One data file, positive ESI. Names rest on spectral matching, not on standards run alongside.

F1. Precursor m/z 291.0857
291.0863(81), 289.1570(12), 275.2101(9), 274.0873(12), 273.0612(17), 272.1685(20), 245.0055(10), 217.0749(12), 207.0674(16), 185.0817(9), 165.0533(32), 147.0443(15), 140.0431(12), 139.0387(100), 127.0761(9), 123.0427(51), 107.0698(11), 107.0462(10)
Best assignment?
The ion is C15H15O6+. Likely class: Flavonoids. Confidence 1.00. Observed at 1.0 min.
Chance of each structure for C15H14O6 [M+H]+: epicatechin, Oc1cc(O)c2c(c1)OC(c1ccc(O)c(O)c1)C(O)C2, p=0.26; 2-(2,3-dihydroxyphenyl)-3,4-dihydro-2H-chromene-3,5,7-triol, Oc1cc(O)c2c(c1)OC(c1cccc(O)c1O)C(O)C2, p=0.09; 3`,4,4`,5,7-Pentahydroxyflavan, Oc1cc(O)c2c(c1)OC(c1ccc(O)c(O)c1)CC2O, p=0.04; 2-(4-hydroxyphenyl)-2,4-dihydrochromene-3,3,5,7-tetrol, Oc1ccc(C2Oc3cc(O)cc(O)c3CC2(O)O)cc1, p=0.03; other, p=0.58
Annotated peaks: 123.0427 C7H7O2+; 127.0761 C7H11O2+; 139.0387 C7H7O3+; 147.0443 C9H7O2+; 165.0533 C9H9O3+; 291.0863 C15H15O6+ (precursor)

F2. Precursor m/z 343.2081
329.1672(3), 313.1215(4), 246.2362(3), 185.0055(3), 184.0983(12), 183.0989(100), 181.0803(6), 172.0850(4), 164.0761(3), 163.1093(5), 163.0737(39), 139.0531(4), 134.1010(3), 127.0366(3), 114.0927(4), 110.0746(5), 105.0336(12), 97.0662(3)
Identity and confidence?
The ion is C16H32NaO6+. Confidence 0.97. Observed at 1.3 min.
Annotated peaks: 105.0336 C7H5O+; 163.1093 C9H16NaO+; 183.0989 C8H16NaO3+

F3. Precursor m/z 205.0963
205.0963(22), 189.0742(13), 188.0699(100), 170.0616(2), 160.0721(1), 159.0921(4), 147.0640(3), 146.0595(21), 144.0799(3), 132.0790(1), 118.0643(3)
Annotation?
The ion is C11H13N2O2+. Likely class: Indoles and derivatives. Confidence 1.00. Observed at 1.4 min.
Annotated peaks: 146.0595 C9H8NO+ (loss of C2H5NO); 159.0921 C10H11N2+ (loss of CH2O2); 188.0699 C11H10NO2+ (loss of NH3); 205.0963 C11H13N2O2+ (precursor)

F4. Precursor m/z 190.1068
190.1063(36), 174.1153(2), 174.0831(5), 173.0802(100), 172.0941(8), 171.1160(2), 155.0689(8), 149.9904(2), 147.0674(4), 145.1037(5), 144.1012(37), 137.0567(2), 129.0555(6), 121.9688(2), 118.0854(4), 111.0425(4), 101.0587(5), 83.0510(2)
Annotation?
The ion is C8H16NO4+. Confidence 1.00. Observed at 1.8 min.
Annotated peaks: 101.0587 C5H9O2+ (loss of C3H7NO2); 129.0555 C6H9O3+ (loss of C2H7NO); 144.1012 C7H14NO2+ (loss of CH2O2); 155.0689 C8H11O3+ (loss of H2O + NH3); 173.0802 C8H13O4+ (loss of NH3); 190.1063 C8H16NO4+ (precursor)

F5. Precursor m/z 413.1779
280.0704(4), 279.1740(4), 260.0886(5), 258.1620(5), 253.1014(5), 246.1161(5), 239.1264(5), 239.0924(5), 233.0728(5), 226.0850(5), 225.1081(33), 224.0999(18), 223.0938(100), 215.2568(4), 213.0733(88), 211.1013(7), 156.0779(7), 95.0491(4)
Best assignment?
Unassigned. Observed at 1.9 min.

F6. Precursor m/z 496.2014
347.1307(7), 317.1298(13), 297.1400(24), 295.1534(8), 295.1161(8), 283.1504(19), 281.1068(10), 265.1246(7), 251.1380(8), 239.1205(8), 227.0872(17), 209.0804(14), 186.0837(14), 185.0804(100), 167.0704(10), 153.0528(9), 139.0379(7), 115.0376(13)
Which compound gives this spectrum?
The ion is C20H34NO13+. Confidence 0.98. Observed at 2.0 min.
Annotated peaks: 139.0379 C7H7O3+; 167.0704 C9H11O3+; 185.0804 C9H13O4+; 209.0804 C11H13O4+; 295.1534 C16H23O5+; 347.1307 C15H23O9+

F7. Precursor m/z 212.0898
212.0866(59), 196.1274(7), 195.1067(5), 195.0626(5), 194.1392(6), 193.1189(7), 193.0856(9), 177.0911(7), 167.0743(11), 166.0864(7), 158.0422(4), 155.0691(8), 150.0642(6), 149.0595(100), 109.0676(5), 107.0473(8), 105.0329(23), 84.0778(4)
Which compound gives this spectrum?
Unknown. Observed at 2.0 min.

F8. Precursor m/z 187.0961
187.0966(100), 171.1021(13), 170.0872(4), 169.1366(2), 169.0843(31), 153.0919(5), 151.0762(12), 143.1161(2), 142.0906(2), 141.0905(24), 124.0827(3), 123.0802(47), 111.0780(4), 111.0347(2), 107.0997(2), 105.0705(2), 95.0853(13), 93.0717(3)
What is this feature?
Ion C9H15O4+, likely [M+H]+ of C9H14O4; structure open. Confidence 0.92. Observed at 2.5 min.
Chance of each structure for C9H14O4 [M+H]+: 3-(7-oxooxepan-2-yl)propanoic acid, O=C(O)CCC1CCCCC(=O)O1, p=0.06; other, p=0.94
Annotated peaks: 95.0853 C7H11+ (loss of C2H4O4); 105.0705 C8H9+ (loss of CH6O4); 123.0802 C8H11O+ (loss of CH2O2 + H2O); 141.0905 C8H13O2+ (loss of CH2O2); 151.0762 C9H11O2+ (loss of 2 H2O); 187.0966 C9H15O4+ (precursor)

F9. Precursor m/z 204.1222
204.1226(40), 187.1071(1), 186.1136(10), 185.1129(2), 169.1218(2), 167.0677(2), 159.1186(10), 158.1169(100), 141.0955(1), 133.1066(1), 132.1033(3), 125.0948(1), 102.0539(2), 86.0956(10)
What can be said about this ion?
The ion is C9H18NO4+. Likely class: Carboxylic acids and derivatives. Confidence 0.92. Observed at 2.6 min.
Annotated peaks: 86.0956 C5H12N+; 158.1169 C8H16NO2+ (loss of CH2O2); 186.1136 C9H16NO3+ (loss of H2O); 204.1226 C9H18NO4+ (precursor)

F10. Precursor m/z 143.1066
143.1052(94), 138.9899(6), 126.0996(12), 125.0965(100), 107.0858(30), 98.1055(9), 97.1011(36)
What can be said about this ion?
Ion C8H15O2+, likely [M+H]+ of C8H14O2; structure open. Likely class: Lactones. Confidence 0.98. Observed at 2.8 min.
Chance of each structure for C8H14O2 [M+H]+: CCCC1CCCC(=O)O1, p=0.21; gamma-Octanolactone, CCCCC1CCC(=O)O1, p=0.12; other, p=0.67
Annotated peaks: 97.1011 C7H13+ (loss of CH2O2); 107.0858 C8H11+ (loss of 2 H2O); 125.0965 C8H13O+ (loss of H2O); 143.1052 C8H15O2+ (precursor)

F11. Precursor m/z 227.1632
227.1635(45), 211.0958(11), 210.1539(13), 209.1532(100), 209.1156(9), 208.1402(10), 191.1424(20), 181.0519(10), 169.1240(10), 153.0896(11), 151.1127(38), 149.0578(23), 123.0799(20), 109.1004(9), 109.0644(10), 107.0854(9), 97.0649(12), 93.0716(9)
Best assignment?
The ion is C13H23O3+. Confidence 0.96. Observed at 2.9 min.
Annotated peaks: 97.0649 C6H9O+; 107.0854 C8H11+; 109.0644 C7H9O+; 109.1004 C8H13+; 123.0799 C8H11O+; 151.1127 C10H15O+ (loss of C3H8O2); 153.0896 C9H13O2+ (loss of C4H10O); 191.1424 C13H19O+ (loss of 2 H2O); 209.1532 C13H21O2+ (loss of H2O); 227.1635 C13H23O3+ (precursor)

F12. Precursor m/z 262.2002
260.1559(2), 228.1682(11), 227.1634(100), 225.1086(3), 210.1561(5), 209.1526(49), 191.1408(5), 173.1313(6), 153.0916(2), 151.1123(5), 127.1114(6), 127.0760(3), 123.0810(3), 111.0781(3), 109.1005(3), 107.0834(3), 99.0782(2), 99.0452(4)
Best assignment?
Ion C13H28NO4+, likely [M+NH4]+ of C13H24O4; structure open. Confidence 0.97. Observed at 3.1 min.
Annotated peaks: 127.1114 C8H15O+; 151.1123 C10H15O+; 173.1313 C13H17+ (loss of H11NO4); 209.1526 C13H21O2+ (loss of 2 H2O + NH3); 227.1634 C13H23O3+ (loss of H2O + NH3)

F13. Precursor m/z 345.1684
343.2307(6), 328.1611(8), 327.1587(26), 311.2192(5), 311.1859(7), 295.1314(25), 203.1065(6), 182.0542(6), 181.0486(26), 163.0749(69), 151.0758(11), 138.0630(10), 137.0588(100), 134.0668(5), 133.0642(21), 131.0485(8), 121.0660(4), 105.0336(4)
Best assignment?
The ion is C20H25O5+. Likely class: Dibenzylbutane lignans. Confidence 1.00. Observed at 3.1 min.
Annotated peaks: 105.0336 C7H5O+; 131.0485 C9H7O+; 133.0642 C9H9O+; 137.0588 C8H9O2+; 151.0758 C9H11O2+; 163.0749 C10H11O2+; 181.0486 C9H9O4+; 203.1065 C13H15O2+; 295.1314 C19H19O3+ (loss of CH6O2); 327.1587 C20H23O4+ (loss of H2O)

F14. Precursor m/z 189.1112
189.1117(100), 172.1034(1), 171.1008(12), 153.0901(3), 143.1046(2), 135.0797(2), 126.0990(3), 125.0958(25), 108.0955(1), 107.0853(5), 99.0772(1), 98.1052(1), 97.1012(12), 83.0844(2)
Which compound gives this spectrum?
Neutral formula C9H16O4 ([M+H]+); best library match Azelaic acid, SMILES O=C(O)CCCCCCCC(=O)O. Lipid shorthand: FA 9:1;O2. Isomers are not excluded. Observed at 3.2 min.
Annotated peaks: 83.0844 C6H11+; 97.1012 C7H13+ (loss of C2H4O4); 107.0853 C8H11+ (loss of CH6O4); 125.0958 C8H13O+ (loss of CH2O2 + H2O); 135.0797 C9H11O+ (loss of 3 H2O); 153.0901 C9H13O2+ (loss of 2 H2O); 171.1008 C9H15O3+ (loss of H2O); 189.1117 C9H17O4+ (precursor)

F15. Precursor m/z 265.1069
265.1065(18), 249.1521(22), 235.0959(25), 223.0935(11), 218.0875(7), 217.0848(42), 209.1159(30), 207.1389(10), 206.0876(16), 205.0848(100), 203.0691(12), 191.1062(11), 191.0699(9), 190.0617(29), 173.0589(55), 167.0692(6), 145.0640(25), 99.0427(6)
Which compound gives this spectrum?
The ion is C14H17O5+. Confidence 1.00. Observed at 3.2 min.
Chance of each structure for C14H16O5 [M+H]+: COC(=O)C=CC=Cc1cc(OC)c(O)c(OC)c1, p=0.10; other, p=0.90
Annotated peaks: 99.0427 C5H7O2+; 145.0640 C10H9O+; 167.0692 C9H11O3+ (loss of C5H6O2); 173.0589 C11H9O2+ (loss of C3H8O3); 190.0617 C11H10O3+•; 191.0699 C11H11O3+ (loss of C3H6O2); 191.1062 C12H15O2+ (loss of C2H2O3); 203.0691 C12H11O3+ (loss of C2H6O2); 205.0848 C12H13O3+ (loss of C2H4O2); 209.1159 C12H17O3+ (loss of C2O2); 217.0848 C13H13O3+ (loss of CH4O2); 235.0959 C13H15O4+ (loss of CH2O); 265.1065 C14H17O5+ (precursor)

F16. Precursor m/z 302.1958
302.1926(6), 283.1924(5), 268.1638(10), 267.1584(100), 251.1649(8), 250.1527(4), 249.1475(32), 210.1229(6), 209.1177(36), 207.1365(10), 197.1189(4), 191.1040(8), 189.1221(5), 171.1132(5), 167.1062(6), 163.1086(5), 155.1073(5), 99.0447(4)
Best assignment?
Ion C15H28NO5+, likely [M+NH4]+ of C15H24O5; structure open. Confidence 0.96. Observed at 3.2 min.
Annotated peaks: 99.0447 C5H7O2+; 155.1073 C9H15O2+; 167.1062 C10H15O2+; 207.1365 C13H19O2+ (loss of C2H9NO3); 209.1177 C12H17O3+ (loss of C3H11NO2); 249.1475 C15H21O3+ (loss of 2 H2O + NH3); 267.1584 C15H23O4+ (loss of H2O + NH3); 302.1926 C15H28NO5+ (precursor)

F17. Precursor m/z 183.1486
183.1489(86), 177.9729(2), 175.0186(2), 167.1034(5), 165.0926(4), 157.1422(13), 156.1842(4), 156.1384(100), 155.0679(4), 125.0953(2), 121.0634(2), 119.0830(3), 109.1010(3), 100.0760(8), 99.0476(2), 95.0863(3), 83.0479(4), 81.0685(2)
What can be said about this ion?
Ion C10H19N2O+, likely [M+H]+ of C10H18N2O; structure open. Confidence 0.95. Observed at 3.3 min.
Annotated peaks: 100.0760 C5H10NO+ (loss of C5H9N); 156.1384 C9H18NO+ (loss of HCN); 183.1489 C10H19N2O+ (precursor)

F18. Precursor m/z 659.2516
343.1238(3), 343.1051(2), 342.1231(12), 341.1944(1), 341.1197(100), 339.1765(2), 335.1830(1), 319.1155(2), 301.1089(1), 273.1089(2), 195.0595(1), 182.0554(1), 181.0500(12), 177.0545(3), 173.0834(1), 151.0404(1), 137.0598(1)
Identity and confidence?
Unknown. Observed at 3.3 min.

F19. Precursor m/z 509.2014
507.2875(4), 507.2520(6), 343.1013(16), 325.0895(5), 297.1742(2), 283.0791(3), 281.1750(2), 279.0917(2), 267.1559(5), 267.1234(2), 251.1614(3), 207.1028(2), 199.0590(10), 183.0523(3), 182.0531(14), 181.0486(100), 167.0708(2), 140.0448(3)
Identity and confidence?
Ion C25H33O11+, likely [M+H]+ of C25H32O11; structure open. Likely class: Tannins. Confidence 0.94. Observed at 3.5 min.
Annotated peaks: 181.0486 C9H9O4+; 199.0590 C9H11O5+; 325.0895 C15H17O8+; 343.1013 C15H19O9+

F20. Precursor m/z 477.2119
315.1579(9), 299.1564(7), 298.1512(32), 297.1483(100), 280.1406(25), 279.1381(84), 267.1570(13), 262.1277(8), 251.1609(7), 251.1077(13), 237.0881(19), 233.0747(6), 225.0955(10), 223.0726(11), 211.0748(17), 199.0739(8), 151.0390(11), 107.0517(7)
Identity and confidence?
Ion C25H33O9+, likely [M+H]+ of C25H32O9; structure open. Confidence 0.92. Observed at 3.5 min.
Annotated peaks: 151.0390 C8H7O3+; 199.0739 C13H11O2+; 211.0748 C14H11O2+; 225.0955 C8H17O7+; 251.1077 C17H15O2+; 267.1570 C15H23O4+; 279.1381 C19H19O2+; 297.1483 C19H21O3+; 315.1579 C19H23O4+

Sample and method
Study organism: Homo sapiens
MS platform: maXis
Preparation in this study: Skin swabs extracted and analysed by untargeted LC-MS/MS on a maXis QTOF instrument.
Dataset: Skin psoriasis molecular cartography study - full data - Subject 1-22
Tags: Skin, Psoriasis
